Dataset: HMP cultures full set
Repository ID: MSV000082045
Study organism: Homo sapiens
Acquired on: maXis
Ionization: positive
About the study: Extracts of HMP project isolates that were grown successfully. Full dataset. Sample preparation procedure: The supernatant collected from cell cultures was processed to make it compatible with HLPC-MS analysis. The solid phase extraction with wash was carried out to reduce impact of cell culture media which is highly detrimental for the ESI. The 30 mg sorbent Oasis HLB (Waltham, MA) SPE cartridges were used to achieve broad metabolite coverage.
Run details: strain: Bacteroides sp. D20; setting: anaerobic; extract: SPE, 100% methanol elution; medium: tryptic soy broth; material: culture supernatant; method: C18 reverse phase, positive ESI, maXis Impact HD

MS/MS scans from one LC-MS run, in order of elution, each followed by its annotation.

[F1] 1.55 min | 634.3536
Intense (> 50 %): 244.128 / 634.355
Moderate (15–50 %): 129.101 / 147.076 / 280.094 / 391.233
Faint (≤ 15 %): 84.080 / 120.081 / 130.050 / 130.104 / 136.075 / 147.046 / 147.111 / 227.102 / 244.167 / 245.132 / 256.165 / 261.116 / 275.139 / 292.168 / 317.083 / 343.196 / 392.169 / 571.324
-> Ion C30H48N7O8+, likely [M+H]+ of C30H47N7O8; structure open. Likely class: Carboxylic acids and derivatives.
Annotated peaks: 84.080 C5H10N+ | 120.081 C8H10N+ | 129.101 C6H13N2O+ | 130.050 C5H8NO3+ | 136.075 C8H10NO+ | 147.076 C5H11N2O3+ | 227.102 C10H15N2O4+ | 256.165 C12H22N3O3+ | 275.139 C15H19N2O3+ | 292.168 C20H22NO+ | 343.196 C15H27N4O5+ | 571.324 C29H43N6O6+ (CH5NO2 lost) | 634.355 precursor
Structure candidates for C30H47N7O8 [M+H]+, most likely first: CC(C)C(NC(=O)C(CCCCN)NC(=O)C(N)Cc1ccc(O)cc1)C(=O)N1CCCC1C(=O)NC(CCC(N)=O)C(=O)O (in silico) 0.21 | CC(C)C(NC(=O)C(Cc1ccc(O)cc1)NC(=O)C(N)CCCCN)C(=O)N1CCCC1C(=O)NC(CCC(N)=O)C(=O)O (in silico) 0.04 | not listed 0.75

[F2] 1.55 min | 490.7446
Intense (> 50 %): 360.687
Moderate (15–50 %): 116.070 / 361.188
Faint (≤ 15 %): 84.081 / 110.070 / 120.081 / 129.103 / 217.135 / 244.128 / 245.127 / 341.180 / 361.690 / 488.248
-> Unassigned.

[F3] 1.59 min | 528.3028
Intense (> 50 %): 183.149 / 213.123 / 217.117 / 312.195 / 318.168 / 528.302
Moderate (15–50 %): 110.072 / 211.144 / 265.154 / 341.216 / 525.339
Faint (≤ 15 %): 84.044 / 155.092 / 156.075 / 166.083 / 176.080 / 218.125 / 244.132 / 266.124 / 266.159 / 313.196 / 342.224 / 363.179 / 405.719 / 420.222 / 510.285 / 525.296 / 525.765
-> Ion C24H42N5O8+, likely [M+H]+ of C24H41N5O8; structure open. Likely class: Polypeptides.
Annotated peaks: 84.044 C4H6NO+ | 155.092 C6H11N4O+ | 183.149 C10H19N2O+ | 211.144 C11H19N2O2+ | 213.123 C10H17N2O3+ | 217.117 C9H17N2O4+ | 218.125 C7H16N5O3+ | 244.132 C15H18NO2+ | 265.154 C14H21N2O3+ | 312.195 C17H28O5+• | 342.224 C13H32N3O7+ | 363.179 C20H27O6+ | 528.302 precursor
